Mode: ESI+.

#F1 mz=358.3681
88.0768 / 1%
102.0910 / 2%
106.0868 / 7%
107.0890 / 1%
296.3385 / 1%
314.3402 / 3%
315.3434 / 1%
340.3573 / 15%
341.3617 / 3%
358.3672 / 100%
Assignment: The ion is C22H48NO2+. Observed at 7.0 min.
Annotated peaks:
  340.3573: C22H46NO+ (H2O lost)
  358.3672: C22H48NO2+ (precursor)

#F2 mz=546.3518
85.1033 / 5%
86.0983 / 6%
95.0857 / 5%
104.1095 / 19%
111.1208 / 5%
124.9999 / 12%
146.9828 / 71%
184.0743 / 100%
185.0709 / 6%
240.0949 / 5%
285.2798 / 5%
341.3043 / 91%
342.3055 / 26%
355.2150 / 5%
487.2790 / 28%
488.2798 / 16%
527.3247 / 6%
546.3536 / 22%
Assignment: The ion is C26H54NNaO7P+. Observed at 7.1 min.
Annotated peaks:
  95.0857: C7H11+
  146.9828: C2H5NaO4P+
  285.2798: C18H37O2+
  341.3043: C21H41O3+
  487.2790: C23H45NaO7P+ (C3H9N lost)
  546.3536: C26H54NNaO7P+ (precursor)

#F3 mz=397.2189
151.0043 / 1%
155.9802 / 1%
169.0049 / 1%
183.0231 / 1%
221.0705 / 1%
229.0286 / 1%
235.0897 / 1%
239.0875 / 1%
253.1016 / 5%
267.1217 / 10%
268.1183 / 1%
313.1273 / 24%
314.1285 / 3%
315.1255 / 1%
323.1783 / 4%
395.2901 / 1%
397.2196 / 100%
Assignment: C19H34NaO7+; most likely C19H34O7 as [M+Na]+. No structure assigned. This ion alone may not settle the call. Observed at 7.2 min.
Annotated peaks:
  267.1217: C12H20NaO5+ (C7H14O2 lost)
  313.1273: C13H22NaO7+ (C6H12 lost)
  397.2196: C19H34NaO7+ (precursor)

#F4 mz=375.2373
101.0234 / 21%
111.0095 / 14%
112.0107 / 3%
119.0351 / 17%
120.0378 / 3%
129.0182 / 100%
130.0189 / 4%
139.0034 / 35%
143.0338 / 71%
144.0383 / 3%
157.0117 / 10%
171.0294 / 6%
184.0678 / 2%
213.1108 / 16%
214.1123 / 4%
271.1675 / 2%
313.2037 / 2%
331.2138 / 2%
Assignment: The ion is C19H35O7+. This ion alone may not settle the call. Observed at 7.2 min.
Annotated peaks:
  101.0234: C4H5O3+
  129.0182: C5H5O4+
  143.0338: C6H7O4+
  171.0294: C7H7O5+

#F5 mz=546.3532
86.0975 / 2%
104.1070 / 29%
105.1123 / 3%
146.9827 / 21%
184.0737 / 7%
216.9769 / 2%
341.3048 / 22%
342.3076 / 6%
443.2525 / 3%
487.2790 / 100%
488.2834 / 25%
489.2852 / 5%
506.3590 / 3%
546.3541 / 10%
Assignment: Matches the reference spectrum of LPC 18:0: C26H54NO7P, ion [M+Na]+. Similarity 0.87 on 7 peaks. Observed at 7.2 min.
Annotated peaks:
  104.1070: C5H14NO+
  146.9827: C2H5NaO4P+
  341.3048: C21H41O3+
  443.2525: C21H41NaO6P+ (C5H13NO lost)
  487.2790: C23H45NaO7P+ (C3H9N lost)
  546.3541: C26H54NNaO7P+ (precursor)

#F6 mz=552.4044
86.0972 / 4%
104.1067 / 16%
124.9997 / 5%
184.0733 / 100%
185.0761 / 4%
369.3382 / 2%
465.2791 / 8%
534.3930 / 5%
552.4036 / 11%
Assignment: [M+H]+ of LPC 20:0, C28H58NO7P (rule-based lipid annotation). Observed at 8.0 min.
Annotated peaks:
  86.0972: C5H12N+
  104.1067: C5H14NO+
  124.9997: C2H6O4P+
  184.0733: C5H15NO4P+
  534.3930: C28H57NO6P+ (H2O lost)
  552.4036: C28H59NO7P+ (precursor)

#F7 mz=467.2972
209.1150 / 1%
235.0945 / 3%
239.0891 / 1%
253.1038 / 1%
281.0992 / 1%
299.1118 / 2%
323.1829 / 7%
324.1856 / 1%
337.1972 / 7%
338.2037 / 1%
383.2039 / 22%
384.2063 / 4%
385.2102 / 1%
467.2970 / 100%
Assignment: C24H44NaO7+; most likely C24H44O7 as [M+Na]+. No structure assigned. Observed at 8.5 min.
Annotated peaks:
  209.1150: C10H18NaO3+
  235.0945: C11H16NaO4+
  299.1118: C12H20NaO7+ (C12H24 lost)
  323.1829: C16H28NaO5+ (C8H16O2 lost)
  383.2039: C18H32NaO7+ (C6H12 lost)
  467.2970: C24H44NaO7+ (precursor)
Ranked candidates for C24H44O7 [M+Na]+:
  trihexyl 2-hydroxypropane-1,2,3-tricarboxylate, CCCCCCOC(=O)CC(O)(CC(=O)OCCCCCC)C(=O)OCCCCCC, p=21%
  tris(3-methylpentyl) 2-hydroxypropane-1,2,3-tricarboxylate, CCC(C)CCOC(=O)CC(O)(CC(=O)OCCC(C)CC)C(=O)OCCC(C)CC, p=6%
  tris(2-methylpentyl) 2-hydroxypropane-1,2,3-tricarboxylate, CCCC(C)COC(=O)CC(O)(CC(=O)OCC(C)CCC)C(=O)OCC(C)CCC, p=5%
  CC(C)C(C)COC(=O)CC(O)(CC(=O)OCC(C)C(C)C)C(=O)OCC(C)C(C)C, p=5%
  CCC(C)(C)COC(=O)CC(O)(CC(=O)OCC(C)(C)CC)C(=O)OCC(C)(C)CC, p=4%
  not listed, p=59%

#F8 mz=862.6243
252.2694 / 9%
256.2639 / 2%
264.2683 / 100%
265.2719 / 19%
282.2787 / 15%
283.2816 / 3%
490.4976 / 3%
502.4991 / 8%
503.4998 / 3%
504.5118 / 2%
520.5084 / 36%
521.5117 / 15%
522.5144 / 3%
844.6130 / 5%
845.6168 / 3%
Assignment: Lipid Hex2Cer 18:1;O2/16:0 (C46H87NO13, [M+H]+), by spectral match. Observed at 9.3 min.
Annotated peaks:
  252.2694: C17H34N+
  256.2639: C16H34NO+
  264.2683: C18H34N+
  282.2787: C18H36NO+
  490.4976: C33H64NO+
  502.4991: C34H64NO+
  520.5084: C34H66NO2+
  844.6130: C46H86NO12+ (H2O lost)

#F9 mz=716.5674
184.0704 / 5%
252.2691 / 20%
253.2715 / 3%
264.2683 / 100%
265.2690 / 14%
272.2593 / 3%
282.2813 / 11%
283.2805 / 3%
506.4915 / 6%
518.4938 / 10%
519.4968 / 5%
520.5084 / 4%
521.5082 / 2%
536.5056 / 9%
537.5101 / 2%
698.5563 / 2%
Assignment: C40H78NO9+; most likely C40H77NO9 as [M+H]+. No structure assigned. Observed at 9.4 min.
Annotated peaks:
  252.2691: C17H34N+
  264.2683: C18H34N+
  518.4938: C34H64NO2+ (C6H14O7 lost)
  536.5056: C34H66NO3+ (C6H12O6 lost)

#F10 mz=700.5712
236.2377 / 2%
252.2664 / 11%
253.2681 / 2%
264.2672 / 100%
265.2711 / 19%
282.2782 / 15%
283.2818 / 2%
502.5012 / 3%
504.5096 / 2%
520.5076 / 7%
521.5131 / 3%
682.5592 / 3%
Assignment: Fragments are those of a hexosylceramide. Mass fits HexCer 18:1;O2/16:0, C40H77NO8, as [M+H]+. Observed at 9.6 min.

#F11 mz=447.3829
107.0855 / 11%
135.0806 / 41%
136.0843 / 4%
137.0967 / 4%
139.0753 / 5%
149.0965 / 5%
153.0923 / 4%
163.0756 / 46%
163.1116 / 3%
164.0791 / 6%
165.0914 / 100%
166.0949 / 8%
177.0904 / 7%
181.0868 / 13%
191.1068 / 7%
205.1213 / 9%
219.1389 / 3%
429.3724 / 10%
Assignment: The ion is C29H51O3+. Observed at 10.1 min.
Annotated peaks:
  107.0855: C8H11+
  135.0806: C9H11O+
  137.0967: C9H13O+
  139.0753: C8H11O2+
  149.0965: C10H13O+
  163.0756: C10H11O2+
  165.0914: C10H13O2+
  177.0904: C11H13O2+
  181.0868: C10H13O3+
  191.1068: C12H15O2+
  429.3724: C29H49O2+ (H2O lost)

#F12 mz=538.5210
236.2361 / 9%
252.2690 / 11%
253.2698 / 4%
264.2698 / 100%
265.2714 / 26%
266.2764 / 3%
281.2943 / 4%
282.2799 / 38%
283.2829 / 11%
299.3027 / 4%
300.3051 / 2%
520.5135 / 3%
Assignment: ceramide; Cer 18:1;O2/16:0; C34H67NO3; [M+H]+. Observed at 10.4 min.
Annotated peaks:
  252.2690: C17H34N+
  264.2698: C18H34N+
  282.2799: C18H36NO+

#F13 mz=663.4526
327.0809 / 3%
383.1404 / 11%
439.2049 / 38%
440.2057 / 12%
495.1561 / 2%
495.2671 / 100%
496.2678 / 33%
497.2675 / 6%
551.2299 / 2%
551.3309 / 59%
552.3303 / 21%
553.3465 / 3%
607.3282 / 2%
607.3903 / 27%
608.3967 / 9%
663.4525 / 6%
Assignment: [M+H]+, C42H63O4P, CC(C)(C)c1ccc(OP(=O)(Oc2ccc(C(C)(C)C)cc2C(C)(C)C)Oc2ccc(C(C)(C)C)cc2C(C)(C)C)c(C(C)(C)C)c1, Tris(2,4-di-tert-butylphenyl)phosphate [level 2]. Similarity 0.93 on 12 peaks. Observed at 10.7 min.
Annotated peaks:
  383.1404: C22H24O4P+
  439.2049: C26H32O4P+
  495.2671: C30H40O4P+ (C12H24 lost)
  551.3309: C34H48O4P+ (C8H16 lost)
  607.3903: C38H56O4P+ (C4H8 lost)
  663.4525: C42H64O4P+ (precursor)

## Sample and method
Source: Homo sapiens
Mass spectrometer: maXis
Study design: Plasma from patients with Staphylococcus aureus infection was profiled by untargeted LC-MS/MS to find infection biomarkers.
Material: plasma
Title: S aureus infection biomarkers
Repository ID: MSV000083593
